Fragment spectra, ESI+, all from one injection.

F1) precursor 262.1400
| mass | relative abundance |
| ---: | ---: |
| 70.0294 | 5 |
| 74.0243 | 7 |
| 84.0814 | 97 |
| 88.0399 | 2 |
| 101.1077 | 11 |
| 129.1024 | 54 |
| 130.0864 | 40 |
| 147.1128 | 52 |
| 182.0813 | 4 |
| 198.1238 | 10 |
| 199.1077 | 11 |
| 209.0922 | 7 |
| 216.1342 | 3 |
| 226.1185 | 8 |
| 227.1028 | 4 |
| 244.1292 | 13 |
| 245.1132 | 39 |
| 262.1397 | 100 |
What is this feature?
Composition C10H20N3O5+; not identified further. CE 30.
Peak formulas, by exact mass: 262.1397: precursor | 245.1132: C10H17N2O5+ (NH3 lost) | 244.1292: C10H18N3O4+ (H2O lost) | 226.1185: C10H16N3O3+ (2 H2O lost) | 209.0922: C10H13N2O3+ (2 H2O + NH3 lost) | 199.1077: C9H15N2O3+ (CH5NO2 lost) | 198.1238: C9H16N3O2+ (CH2O2 + H2O lost) | 147.1128: C6H15N2O2+ | 130.0864: C6H12NO2+ | 129.1024: C6H13N2O+ | 101.1077: C5H13N2+ | 84.0814: C5H10N+ | 74.0243: C2H4NO2+ | 70.0294: C3H4NO+

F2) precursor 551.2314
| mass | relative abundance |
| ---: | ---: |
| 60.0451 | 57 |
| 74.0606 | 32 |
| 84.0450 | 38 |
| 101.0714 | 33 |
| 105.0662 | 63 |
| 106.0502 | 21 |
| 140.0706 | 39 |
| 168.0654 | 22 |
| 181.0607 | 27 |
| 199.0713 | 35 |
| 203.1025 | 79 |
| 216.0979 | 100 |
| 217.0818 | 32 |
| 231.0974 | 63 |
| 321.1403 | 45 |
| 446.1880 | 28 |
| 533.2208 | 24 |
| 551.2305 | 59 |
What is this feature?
C20H35N6O12+; most likely C20H34N6O12 as [M+H]+. No structure assigned. CE 30.
Possible structures for C20H34N6O12 [M+H]+ (probability): CC(O)C(N)C(=O)NC(CCC(=O)O)C(=O)NC(CO)C(=O)NC(CCC(N)=O)C(=O)NC(CO)C(=O)O (in silico) 11% | other 89%
Peak formulas, by exact mass: 551.2305: precursor | 533.2208: C20H33N6O11+ (H2O lost) | 446.1880: C17H28N5O9+ | 321.1403: C11H21N4O7+ | 231.0974: C9H15N2O5+ | 217.0818: C8H13N2O5+ | 216.0979: C8H14N3O4+ | 203.1025: C8H15N2O4+ | 199.0713: C8H11N2O4+ | 181.0607: C8H9N2O3+ | 168.0654: C8H10NO3+ | 140.0706: C7H10NO2+ | 106.0502: C3H8NO3+ | 105.0662: C3H9N2O2+ | 101.0714: C4H9N2O+ | 84.0450: C4H6NO+ | 74.0606: C3H8NO+ | 60.0451: C2H6NO+

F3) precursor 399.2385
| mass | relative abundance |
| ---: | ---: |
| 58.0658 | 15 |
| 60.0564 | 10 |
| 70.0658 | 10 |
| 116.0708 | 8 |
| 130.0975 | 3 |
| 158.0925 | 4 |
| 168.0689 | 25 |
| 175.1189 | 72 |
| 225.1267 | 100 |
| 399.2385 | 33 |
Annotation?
Not annotated. CE 30.

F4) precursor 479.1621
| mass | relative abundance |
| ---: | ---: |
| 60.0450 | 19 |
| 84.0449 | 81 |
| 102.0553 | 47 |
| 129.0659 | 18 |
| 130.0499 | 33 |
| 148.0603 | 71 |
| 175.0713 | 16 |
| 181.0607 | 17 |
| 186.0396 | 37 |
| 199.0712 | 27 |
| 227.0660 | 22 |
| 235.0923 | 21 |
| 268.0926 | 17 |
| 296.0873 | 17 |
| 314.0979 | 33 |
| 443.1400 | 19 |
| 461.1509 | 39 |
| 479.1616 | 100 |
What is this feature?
C17H27N4O12+; most likely C17H26N4O12 as [M+H]+. No structure assigned. CE 30.
Possible structures for C17H26N4O12 [M+H]+ (probability): NC(CCC(=O)O)C(=O)NC(CC(=O)O)C(=O)NC(CO)C(=O)NC(CCC(=O)O)C(=O)O (in silico) 10% | other 90%
Peak formulas, by exact mass: 479.1616: precursor | 461.1509: C17H25N4O11+ (H2O lost) | 443.1400: C17H23N4O10+ (2 H2O lost) | 314.0979: C12H16N3O7+ | 296.0873: C12H14N3O6+ | 268.0926: C11H14N3O5+ | 235.0923: C8H15N2O6+ | 227.0660: C9H11N2O5+ | 199.0712: C8H11N2O4+ | 186.0396: C7H8NO5+ | 181.0607: C8H9N2O3+ | 175.0713: C6H11N2O4+ | 148.0603: C5H10NO4+ | 130.0499: C5H8NO3+ | 129.0659: C5H9N2O2+ | 102.0553: C4H8NO2+ | 84.0449: C4H6NO+ | 60.0450: C2H6NO+

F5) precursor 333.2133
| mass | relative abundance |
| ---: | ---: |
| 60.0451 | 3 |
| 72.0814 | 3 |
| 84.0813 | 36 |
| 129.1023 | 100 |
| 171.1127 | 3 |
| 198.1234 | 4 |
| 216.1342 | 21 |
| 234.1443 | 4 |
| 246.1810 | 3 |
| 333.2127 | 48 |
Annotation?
C14H29N4O5+; most likely C14H28N4O5 as [M+H]+. No structure assigned. CE 30.
Possible structures for C14H28N4O5 [M+H]+ (probability): Ser-Lys-Val, CC(C)C(NC(=O)C(CCCCN)NC(=O)C(N)CO)C(=O)O 44% | other 56%
Peak formulas, by exact mass: 333.2127: precursor | 216.1342: C9H18N3O3+ | 198.1234: C9H16N3O2+ | 129.1023: C6H13N2O+ | 84.0813: C5H10N+

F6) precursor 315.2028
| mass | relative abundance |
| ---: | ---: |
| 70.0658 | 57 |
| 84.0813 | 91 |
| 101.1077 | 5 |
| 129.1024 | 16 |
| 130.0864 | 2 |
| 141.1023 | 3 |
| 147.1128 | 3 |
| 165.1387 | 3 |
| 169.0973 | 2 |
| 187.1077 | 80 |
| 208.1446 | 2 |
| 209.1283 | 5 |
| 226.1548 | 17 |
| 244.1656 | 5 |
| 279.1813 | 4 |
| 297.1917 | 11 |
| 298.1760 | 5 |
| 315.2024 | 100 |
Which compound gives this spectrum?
Composition C14H27N4O4+; not identified further. CE 30.
Peak formulas, by exact mass: 315.2024: precursor | 298.1760: C14H24N3O4+ (NH3 lost) | 297.1917: C14H25N4O3+ (H2O lost) | 279.1813: C14H23N4O2+ (2 H2O lost) | 244.1656: C11H22N3O3+ (C3H5NO lost) | 226.1548: C11H20N3O2+ (C3H7NO2 lost) | 209.1283: C11H17N2O2+ | 187.1077: C8H15N2O3+ | 129.1024: C6H13N2O+ | 101.1077: C5H13N2+ | 84.0813: C5H10N+ | 70.0658: C4H8N+

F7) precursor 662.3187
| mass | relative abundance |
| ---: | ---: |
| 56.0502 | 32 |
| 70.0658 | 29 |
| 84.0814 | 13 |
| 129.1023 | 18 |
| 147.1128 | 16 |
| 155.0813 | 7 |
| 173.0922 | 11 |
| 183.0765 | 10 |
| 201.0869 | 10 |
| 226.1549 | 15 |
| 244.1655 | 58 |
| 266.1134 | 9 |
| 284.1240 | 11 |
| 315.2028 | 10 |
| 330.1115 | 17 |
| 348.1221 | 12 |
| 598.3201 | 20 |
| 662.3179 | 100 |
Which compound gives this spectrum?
C27H48N7O10S+; most likely C27H47N7O10S as [M+H]+. No structure assigned. CE 30.
Possible structures for C27H47N7O10S [M+H]+ (probability): CC(NC(=O)C(N)CCC(=O)O)C(=O)NC(CCS(C)=O)C(=O)NC(C)C(=O)N1CCCC1C(=O)NC(CCCCN)C(=O)O (in silico) 17% | other 83%
Peak formulas, by exact mass: 662.3179: precursor | 598.3201: C26H44N7O9+ (CH4OS lost) | 348.1221: C13H22N3O6S+ | 330.1115: C13H20N3O5S+ | 315.2028: C14H27N4O4+ | 284.1240: C12H18N3O5+ | 266.1134: C12H16N3O4+ | 244.1655: C11H22N3O3+ | 226.1549: C11H20N3O2+ | 201.0869: C8H13N2O4+ | 183.0765: C8H11N2O3+ | 173.0922: C7H13N2O3+ | 155.0813: C7H11N2O2+ | 147.1128: C6H15N2O2+ | 129.1023: C6H13N2O+ | 84.0814: C5H10N+ | 70.0658: C4H8N+ | 56.0502: C3H6N+

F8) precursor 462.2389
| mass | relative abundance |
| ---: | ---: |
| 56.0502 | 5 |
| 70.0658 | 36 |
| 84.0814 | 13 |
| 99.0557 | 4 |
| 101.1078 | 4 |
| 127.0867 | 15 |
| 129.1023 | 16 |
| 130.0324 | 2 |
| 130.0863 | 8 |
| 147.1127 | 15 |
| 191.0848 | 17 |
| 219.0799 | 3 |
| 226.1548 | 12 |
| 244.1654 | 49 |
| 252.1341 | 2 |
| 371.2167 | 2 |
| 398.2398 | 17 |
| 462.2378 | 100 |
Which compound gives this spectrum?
C19H36N5O6S+; most likely C19H35N5O6S as [M+H]+. No structure assigned. CE 30.
Possible structures for C19H35N5O6S [M+H]+ (probability): CC(NC(=O)C(N)CCS(C)=O)C(=O)N1CCCC1C(=O)NC(CCCCN)C(=O)O (in silico) 13% | other 87%
Peak formulas, by exact mass: 462.2378: precursor | 398.2398: C18H32N5O5+ (CH4OS lost) | 252.1341: C12H18N3O3+ | 244.1654: C11H22N3O3+ | 226.1548: C11H20N3O2+ | 147.1127: C6H15N2O2+ | 130.0863: C6H12NO2+ | 130.0324: C5H8NOS+ | 129.1023: C6H13N2O+ | 127.0867: C6H11N2O+ | 101.1078: C5H13N2+ | 99.0557: C4H7N2O+ | 84.0814: C5H10N+ | 70.0658: C4H8N+ | 56.0502: C3H6N+

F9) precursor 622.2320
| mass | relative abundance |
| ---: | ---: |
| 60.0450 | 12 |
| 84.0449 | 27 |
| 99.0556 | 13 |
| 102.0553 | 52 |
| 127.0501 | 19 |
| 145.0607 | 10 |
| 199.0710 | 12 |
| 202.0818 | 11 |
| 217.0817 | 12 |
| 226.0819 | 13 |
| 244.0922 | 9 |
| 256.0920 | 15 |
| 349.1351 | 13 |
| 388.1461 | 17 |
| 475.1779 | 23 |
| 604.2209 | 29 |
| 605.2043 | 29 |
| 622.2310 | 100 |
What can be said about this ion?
Composition C22H36N7O14+; not identified further. CE 30.
Peak formulas, by exact mass: 622.2310: precursor | 605.2043: C22H33N6O14+ (NH3 lost) | 604.2209: C22H34N7O13+ (H2O lost) | 244.0922: C9H14N3O5+ | 226.0819: C9H12N3O4+ | 217.0817: C8H13N2O5+ | 202.0818: C7H12N3O4+ | 199.0710: C8H11N2O4+ | 145.0607: C5H9N2O3+ | 127.0501: C5H7N2O2+ | 102.0553: C4H8NO2+ | 99.0556: C4H7N2O+ | 84.0449: C4H6NO+ | 60.0450: C2H6NO+

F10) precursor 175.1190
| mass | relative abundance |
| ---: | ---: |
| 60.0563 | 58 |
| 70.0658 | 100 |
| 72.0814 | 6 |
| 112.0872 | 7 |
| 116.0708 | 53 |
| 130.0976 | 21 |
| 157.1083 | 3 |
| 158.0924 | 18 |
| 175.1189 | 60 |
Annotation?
Composition C6H15N4O2+; not identified further. May be an in-source fragment. CE 30.
Peak formulas, by exact mass: 175.1189: precursor | 158.0924: C6H12N3O2+ (NH3 lost) | 130.0976: C5H12N3O+ (CH3NO lost) | 116.0708: C5H10NO2+ (CH5N3 lost) | 112.0872: C5H10N3+ (CH5NO2 lost) | 72.0814: C4H10N+ | 70.0658: C4H8N+

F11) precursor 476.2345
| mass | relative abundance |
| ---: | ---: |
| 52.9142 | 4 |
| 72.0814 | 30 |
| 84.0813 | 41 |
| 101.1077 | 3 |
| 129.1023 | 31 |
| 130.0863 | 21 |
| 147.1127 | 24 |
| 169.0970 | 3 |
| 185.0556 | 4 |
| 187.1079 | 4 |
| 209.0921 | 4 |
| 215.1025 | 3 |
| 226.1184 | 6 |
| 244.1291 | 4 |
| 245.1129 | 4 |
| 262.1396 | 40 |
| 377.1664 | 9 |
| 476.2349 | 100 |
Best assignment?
C19H34N5O9+; most likely C19H33N5O9 as [M+H]+. No structure assigned. CE 30.
Possible structures for C19H33N5O9 [M+H]+ (probability): CC(C)C(N)C(=O)NC(CC(=O)O)C(=O)NC(CC(=O)O)C(=O)NC(CCCCN)C(=O)O (in silico) 19% | other 81%
Peak formulas, by exact mass: 476.2349: precursor | 377.1664: C14H25N4O8+ (C5H9NO lost) | 262.1396: C10H20N3O5+ | 245.1129: C10H17N2O5+ | 244.1291: C10H18N3O4+ | 226.1184: C10H16N3O3+ | 215.1025: C9H15N2O4+ | 209.0921: C10H13N2O3+ | 187.1079: C8H15N2O3+ | 185.0556: C7H9N2O4+ | 169.0970: C8H13N2O2+ | 147.1127: C6H15N2O2+ | 130.0863: C6H12NO2+ | 129.1023: C6H13N2O+ | 101.1077: C5H13N2+ | 84.0813: C5H10N+ | 72.0814: C4H10N+

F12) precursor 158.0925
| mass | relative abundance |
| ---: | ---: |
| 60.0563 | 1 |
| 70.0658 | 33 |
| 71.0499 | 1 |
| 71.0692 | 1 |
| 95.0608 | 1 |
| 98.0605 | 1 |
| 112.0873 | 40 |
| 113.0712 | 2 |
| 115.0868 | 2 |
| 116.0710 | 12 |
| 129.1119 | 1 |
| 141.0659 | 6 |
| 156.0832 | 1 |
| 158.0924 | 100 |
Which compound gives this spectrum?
Composition C6H12N3O2+; not identified further. May be an in-source fragment. CE 30.
Peak formulas, by exact mass: 158.0924: precursor | 141.0659: C6H9N2O2+ (NH3 lost) | 116.0710: C5H10NO2+ (CH2N2 lost) | 115.0868: C5H11N2O+ (HNCO lost) | 113.0712: C5H9N2O+ (CH3NO lost) | 112.0873: C5H10N3+ (CH2O2 lost) | 70.0658: C4H8N+ (C2H4N2O2 lost)

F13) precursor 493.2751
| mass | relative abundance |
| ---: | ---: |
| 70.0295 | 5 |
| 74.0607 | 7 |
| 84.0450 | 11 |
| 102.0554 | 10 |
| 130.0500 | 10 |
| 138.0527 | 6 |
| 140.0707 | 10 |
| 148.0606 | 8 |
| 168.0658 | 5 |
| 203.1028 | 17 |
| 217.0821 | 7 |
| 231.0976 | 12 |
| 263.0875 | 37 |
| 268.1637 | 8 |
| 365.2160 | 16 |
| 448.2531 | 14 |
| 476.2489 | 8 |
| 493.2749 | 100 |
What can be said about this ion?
C21H38N6NaO6+; most likely C21H38N6O6 as [M+Na]+. No structure assigned. Class: Carboxylic acids and derivatives. Another ion of the same compound would help confirm this. CE 30.
Peak formulas, by exact mass: 493.2749: precursor | 476.2489: C21H35N5NaO6+ (NH3 lost) | 448.2531: C20H35N5NaO5+ (CH3NO lost) | 365.2160: C16H30N4NaO4+ | 268.1637: C11H23N3NaO3+ | 217.0821: C8H13N2O5+ | 203.1028: C8H15N2O4+ | 168.0658: C8H10NO3+ | 148.0606: C5H10NO4+ | 140.0707: C7H10NO2+ | 138.0527: C5H9NNaO2+ | 130.0500: C5H8NO3+ | 102.0554: C4H8NO2+ | 84.0450: C4H6NO+ | 74.0607: C3H8NO+ | 70.0295: C3H4NO+

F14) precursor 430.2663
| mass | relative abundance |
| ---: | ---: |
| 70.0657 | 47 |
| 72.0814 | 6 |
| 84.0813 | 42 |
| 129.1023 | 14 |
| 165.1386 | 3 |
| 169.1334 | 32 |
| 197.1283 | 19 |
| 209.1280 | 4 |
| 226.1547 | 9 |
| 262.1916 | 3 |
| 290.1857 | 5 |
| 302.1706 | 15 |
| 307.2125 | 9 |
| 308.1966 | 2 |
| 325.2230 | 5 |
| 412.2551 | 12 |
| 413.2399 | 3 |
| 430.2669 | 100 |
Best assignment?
C19H36N5O6+; most likely C19H35N5O6 as [M+H]+. No structure assigned. CE 30.
Possible structures for C19H35N5O6 [M+H]+ (probability): CC(C)C(NC(=O)C1CCCN1C(=O)C(N)CCCCN)C(=O)NC(CO)C(=O)O (in silico) 21% | other 79%
Peak formulas, by exact mass: 430.2669: precursor | 413.2399: C19H33N4O6+ (NH3 lost) | 412.2551: C19H34N5O5+ (H2O lost) | 325.2230: C16H29N4O3+ | 308.1966: C16H26N3O3+ | 302.1706: C13H24N3O5+ | 290.1857: C16H24N3O2+ | 262.1916: C15H24N3O+ | 226.1547: C11H20N3O2+ | 209.1280: C11H17N2O2+ | 197.1283: C10H17N2O2+ | 169.1334: C9H17N2O+ | 165.1386: C10H17N2+ | 129.1023: C6H13N2O+ | 84.0813: C5H10N+ | 72.0814: C4H10N+ | 70.0657: C4H8N+

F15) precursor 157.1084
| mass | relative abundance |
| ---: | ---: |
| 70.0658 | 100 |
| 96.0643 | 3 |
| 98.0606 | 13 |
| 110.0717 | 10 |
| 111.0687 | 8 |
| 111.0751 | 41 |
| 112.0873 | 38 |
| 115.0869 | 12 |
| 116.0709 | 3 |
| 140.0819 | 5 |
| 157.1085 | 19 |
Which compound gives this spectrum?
Composition C6H13N4O+; not identified further. Class: Carboxylic acids and derivatives. CE 30.
Possible structures (probability): Arginine, NC(N)=NCCCC(N)C(=O)O as [M+H-H2O]+ 30% | 1-carbamimidoylpyrrolidine-2-carboxamide, N=C(N)N1CCCC1C(N)=O as [M+H]+ 8% | 2-(2-oxopiperidin-3-yl)guanidine, NC(N)=NC1CCCNC1=O as [M+H]+ 6% | 3-amino-2-oxopiperidine-1-carboximidamide, N=C(N)N1CCCC(N)C1=O as [M+H]+ 5% | other 51%
Peak formulas, by exact mass: 157.1085: precursor | 140.0819: C6H10N3O+ (NH3 lost) | 115.0869: C5H11N2O+ (CH2N2 lost) | 112.0873: C5H10N3+ (CH3NO lost) | 110.0717: C5H8N3+ (CH5NO lost) | 98.0606: C5H8NO+ (CH5N3 lost) | 70.0658: C4H8N+ (C2H5N3O lost)

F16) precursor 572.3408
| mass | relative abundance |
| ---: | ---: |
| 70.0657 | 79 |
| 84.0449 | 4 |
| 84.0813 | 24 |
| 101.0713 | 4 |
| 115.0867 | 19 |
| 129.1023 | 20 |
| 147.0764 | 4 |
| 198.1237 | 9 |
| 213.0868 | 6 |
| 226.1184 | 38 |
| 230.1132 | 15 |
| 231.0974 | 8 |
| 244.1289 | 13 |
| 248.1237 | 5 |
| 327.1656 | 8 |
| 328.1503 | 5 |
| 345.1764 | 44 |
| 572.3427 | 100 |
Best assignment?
C25H46N7O8+; most likely C25H45N7O8 as [M+H]+. No structure assigned. CE 30.
Possible structures for C25H45N7O8 [M+H]+ (probability): CC(C)C(NC(=O)C(N)CCCCN)C(=O)N1CCCC1C(=O)NC(CCC(N)=O)C(=O)NC(C(=O)O)C(C)O (in silico) 10% | other 90%
Peak formulas, by exact mass: 572.3427: precursor | 345.1764: C14H25N4O6+ | 328.1503: C14H22N3O6+ | 248.1237: C9H18N3O5+ | 244.1289: C10H18N3O4+ | 231.0974: C9H15N2O5+ | 230.1132: C9H16N3O4+ | 226.1184: C10H16N3O3+ | 213.0868: C9H13N2O4+ | 198.1237: C9H16N3O2+ | 147.0764: C5H11N2O3+ | 129.1023: C6H13N2O+ | 115.0867: C5H11N2O+ | 101.0713: C4H9N2O+ | 84.0813: C5H10N+ | 84.0449: C4H6NO+ | 70.0657: C4H8N+

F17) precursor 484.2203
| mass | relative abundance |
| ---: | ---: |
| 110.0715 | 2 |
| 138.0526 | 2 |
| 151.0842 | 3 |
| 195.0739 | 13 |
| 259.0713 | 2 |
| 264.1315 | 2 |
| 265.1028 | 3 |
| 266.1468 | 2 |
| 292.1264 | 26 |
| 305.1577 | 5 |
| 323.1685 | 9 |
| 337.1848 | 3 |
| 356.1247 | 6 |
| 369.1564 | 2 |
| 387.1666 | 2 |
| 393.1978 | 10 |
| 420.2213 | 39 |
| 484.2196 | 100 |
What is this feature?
Unassigned. CE 30.

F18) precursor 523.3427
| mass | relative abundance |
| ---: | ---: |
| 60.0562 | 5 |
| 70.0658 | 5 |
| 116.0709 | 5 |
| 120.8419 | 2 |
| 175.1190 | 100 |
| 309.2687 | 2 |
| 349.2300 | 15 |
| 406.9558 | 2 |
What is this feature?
Unknown. CE 30.

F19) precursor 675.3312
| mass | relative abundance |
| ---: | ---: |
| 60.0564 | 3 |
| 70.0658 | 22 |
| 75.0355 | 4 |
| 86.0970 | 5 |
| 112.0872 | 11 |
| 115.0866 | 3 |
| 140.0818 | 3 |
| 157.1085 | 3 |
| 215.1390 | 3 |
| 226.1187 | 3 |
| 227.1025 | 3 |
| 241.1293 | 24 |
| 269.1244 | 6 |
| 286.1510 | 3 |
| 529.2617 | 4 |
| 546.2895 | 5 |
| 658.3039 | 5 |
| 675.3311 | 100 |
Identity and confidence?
C27H47N8O12+; most likely C27H46N8O12 as [M+H]+. No structure assigned. CE 30.
Peak formulas, by exact mass: 675.3311: precursor | 658.3039: C27H44N7O12+ (NH3 lost) | 546.2895: C22H40N7O9+ | 529.2617: C22H37N6O9+ | 286.1510: C11H20N5O4+ | 269.1244: C11H17N4O4+ | 227.1025: C10H15N2O4+ | 226.1187: C10H16N3O3+ | 215.1390: C10H19N2O3+ | 157.1085: C6H13N4O+ | 140.0818: C6H10N3O+ | 115.0866: C5H11N2O+ | 112.0872: C5H10N3+ | 86.0970: C5H12N+ | 70.0658: C4H8N+

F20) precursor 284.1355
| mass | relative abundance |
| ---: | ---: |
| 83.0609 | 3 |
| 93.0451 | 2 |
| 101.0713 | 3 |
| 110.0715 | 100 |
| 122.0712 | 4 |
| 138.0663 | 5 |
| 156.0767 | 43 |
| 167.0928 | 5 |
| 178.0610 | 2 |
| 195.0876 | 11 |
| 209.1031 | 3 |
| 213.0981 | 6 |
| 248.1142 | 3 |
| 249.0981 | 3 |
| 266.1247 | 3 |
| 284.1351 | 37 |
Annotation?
C11H18N5O4+; most likely C11H17N5O4 as [M+H]+. No structure assigned. CE 30.
Possible structures for C11H17N5O4 [M+H]+ (probability): Histidylglutamine, NC(=O)CCC(NC(=O)C(N)Cc1c[nH]cn1)C(=O)O 10% | glutaminylhistidine, NC(=O)CCC(N)C(=O)NC(Cc1cnc[nH]1)C(=O)O 4% | other 86%
Peak formulas, by exact mass: 284.1351: precursor | 213.0981: C8H13N4O3+ (C3H5NO lost) | 195.0876: C8H11N4O2+ (C3H7NO2 lost) | 167.0928: C7H11N4O+ | 156.0767: C6H10N3O2+ | 138.0663: C6H8N3O+ | 110.0715: C5H8N3+

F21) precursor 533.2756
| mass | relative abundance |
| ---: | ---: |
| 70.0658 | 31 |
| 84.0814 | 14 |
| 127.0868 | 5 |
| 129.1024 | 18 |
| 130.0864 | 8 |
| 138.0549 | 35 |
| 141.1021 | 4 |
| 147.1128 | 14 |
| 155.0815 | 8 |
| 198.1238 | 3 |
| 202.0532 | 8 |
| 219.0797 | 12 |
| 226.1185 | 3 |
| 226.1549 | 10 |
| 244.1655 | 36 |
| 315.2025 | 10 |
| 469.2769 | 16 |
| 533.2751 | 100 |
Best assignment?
C22H41N6O7S+; most likely C22H40N6O7S as [M+H]+. No structure assigned. CE 30.
Peak formulas, by exact mass: 533.2751: precursor | 469.2769: C21H37N6O6+ (CH4OS lost) | 315.2025: C14H27N4O4+ | 244.1655: C11H22N3O3+ | 226.1549: C11H20N3O2+ | 226.1185: C10H16N3O3+ | 202.0532: C8H12NO3S+ | 198.1238: C9H16N3O2+ | 155.0815: C7H11N2O2+ | 147.1128: C6H15N2O2+ | 141.1021: C7H13N2O+ | 138.0549: C7H8NO2+ | 130.0864: C6H12NO2+ | 129.1024: C6H13N2O+ | 127.0868: C6H11N2O+ | 84.0814: C5H10N+ | 70.0658: C4H8N+

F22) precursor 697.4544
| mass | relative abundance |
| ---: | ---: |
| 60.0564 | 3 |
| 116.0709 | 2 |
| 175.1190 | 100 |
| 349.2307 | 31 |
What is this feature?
No confident match or formula. CE 30.

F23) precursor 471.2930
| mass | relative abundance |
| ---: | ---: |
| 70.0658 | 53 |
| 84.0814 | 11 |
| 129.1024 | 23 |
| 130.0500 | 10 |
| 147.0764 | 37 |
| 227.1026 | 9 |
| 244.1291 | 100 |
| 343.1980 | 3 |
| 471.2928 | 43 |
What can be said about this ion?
Composition C21H39N6O6+; not identified further. CE 30.
Peak formulas, by exact mass: 471.2928: precursor | 244.1291: C10H18N3O4+ | 227.1026: C10H15N2O4+ | 147.0764: C5H11N2O3+ | 130.0500: C5H8NO3+ | 129.1024: C6H13N2O+ | 84.0814: C5H10N+ | 70.0658: C4H8N+

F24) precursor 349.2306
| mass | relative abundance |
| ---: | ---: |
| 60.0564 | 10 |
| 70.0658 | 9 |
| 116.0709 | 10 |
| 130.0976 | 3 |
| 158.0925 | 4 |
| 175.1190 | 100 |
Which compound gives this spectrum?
Composition C12H29N8O4+; not identified further. Class: Carboxylic acids and derivatives. May be an in-source fragment of F18. CE 30.
Peak formulas, by exact mass: 175.1190: C6H15N4O2+ | 116.0709: C5H10NO2+ | 70.0658: C4H8N+

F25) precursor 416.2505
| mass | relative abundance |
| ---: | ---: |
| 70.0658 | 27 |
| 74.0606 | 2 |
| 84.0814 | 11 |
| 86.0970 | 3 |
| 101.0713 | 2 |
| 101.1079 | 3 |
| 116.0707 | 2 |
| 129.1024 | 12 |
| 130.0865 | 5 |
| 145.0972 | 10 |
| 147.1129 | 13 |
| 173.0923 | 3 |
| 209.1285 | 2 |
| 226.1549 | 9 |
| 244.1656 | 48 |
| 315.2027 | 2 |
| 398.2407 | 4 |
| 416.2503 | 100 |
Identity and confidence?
C18H34N5O6+; most likely C18H33N5O6 as [M+H]+. No structure assigned. Class: Polypeptides. CE 30.
Possible structures for C18H33N5O6 [M+H]+ (probability): CC(NC(=O)C(N)C(C)O)C(=O)N1CCCC1C(=O)NC(CCCCN)C(=O)O (in silico) 19% | other 81%
Peak formulas, by exact mass: 416.2503: precursor | 398.2407: C18H32N5O5+ (H2O lost) | 244.1656: C11H22N3O3+ | 226.1549: C11H20N3O2+ | 173.0923: C7H13N2O3+ | 147.1129: C6H15N2O2+ | 145.0972: C6H13N2O2+ | 130.0865: C6H12NO2+ | 129.1024: C6H13N2O+ | 101.1079: C5H13N2+ | 101.0713: C4H9N2O+ | 86.0970: C5H12N+ | 84.0814: C5H10N+ | 70.0658: C4H8N+

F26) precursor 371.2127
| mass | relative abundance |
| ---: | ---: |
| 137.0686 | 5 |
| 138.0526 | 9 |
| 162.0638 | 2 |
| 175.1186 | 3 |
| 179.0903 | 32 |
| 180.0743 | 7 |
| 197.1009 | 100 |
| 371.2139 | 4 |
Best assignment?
Composition C12H28N8NaO4+; not identified further. Class: Carboxylic acids and derivatives. CE 30.
Peak formulas, by exact mass: 371.2139: precursor | 197.1009: C6H14N4NaO2+ | 180.0743: C6H11N3NaO2+ | 179.0903: C6H12N4NaO+ | 137.0686: C5H10N2NaO+

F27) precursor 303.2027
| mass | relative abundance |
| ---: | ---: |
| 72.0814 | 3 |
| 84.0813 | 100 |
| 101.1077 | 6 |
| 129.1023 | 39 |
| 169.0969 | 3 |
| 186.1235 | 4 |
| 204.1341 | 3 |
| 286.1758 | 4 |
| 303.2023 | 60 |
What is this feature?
C13H27N4O4+; most likely C13H26N4O4 as [M+H]+. No structure assigned. CE 30.
Possible structures for C13H26N4O4 [M+H]+ (probability): Lys-Val-Gly, CC(C)C(NC(=O)C(N)CCCCN)C(=O)NCC(=O)O 10% | glycylvalyllysine, CC(C)C(NC(=O)CN)C(=O)NC(CCCCN)C(=O)O 9% | other 81%
Peak formulas, by exact mass: 303.2023: precursor | 129.1023: C6H13N2O+ | 101.1077: C5H13N2+ | 84.0813: C5H10N+

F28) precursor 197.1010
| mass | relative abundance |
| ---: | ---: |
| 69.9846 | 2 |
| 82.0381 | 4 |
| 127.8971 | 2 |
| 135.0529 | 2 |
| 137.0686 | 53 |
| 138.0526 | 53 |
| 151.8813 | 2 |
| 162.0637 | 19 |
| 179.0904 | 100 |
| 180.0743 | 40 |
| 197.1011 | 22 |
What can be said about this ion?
Level 2: Arginine | C6H14N4O2 | [M+Na]+ | N=C(N)NCCCC(N)C(=O)O May be an in-source fragment of F26. CE 30.
Peak formulas, by exact mass: 197.1011: precursor | 180.0743: C6H11N3NaO2+ (NH3 lost) | 179.0904: C6H12N4NaO+ (H2O lost) | 138.0526: C5H9NNaO2+ (CH5N3 lost) | 137.0686: C5H10N2NaO+ (CH4N2O lost)

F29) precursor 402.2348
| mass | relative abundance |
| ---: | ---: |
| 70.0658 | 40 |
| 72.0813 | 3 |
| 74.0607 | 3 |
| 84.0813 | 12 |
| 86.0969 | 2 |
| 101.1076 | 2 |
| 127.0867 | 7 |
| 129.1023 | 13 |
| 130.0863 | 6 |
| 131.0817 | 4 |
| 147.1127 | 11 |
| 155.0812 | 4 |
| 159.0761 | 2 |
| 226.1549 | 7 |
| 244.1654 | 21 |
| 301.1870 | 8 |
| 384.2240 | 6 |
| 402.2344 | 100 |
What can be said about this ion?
C17H32N5O6+; most likely C17H31N5O6 as [M+H]+. No structure assigned. CE 30.
Peak formulas, by exact mass: 402.2344: precursor | 384.2240: C17H30N5O5+ (H2O lost) | 301.1870: C13H25N4O4+ | 244.1654: C11H22N3O3+ | 226.1549: C11H20N3O2+ | 159.0761: C6H11N2O3+ | 155.0812: C7H11N2O2+ | 147.1127: C6H15N2O2+ | 131.0817: C5H11N2O2+ | 130.0863: C6H12NO2+ | 129.1023: C6H13N2O+ | 127.0867: C6H11N2O+ | 101.1076: C5H13N2+ | 86.0969: C5H12N+ | 84.0813: C5H10N+ | 74.0607: C3H8NO+ | 72.0813: C4H10N+ | 70.0658: C4H8N+
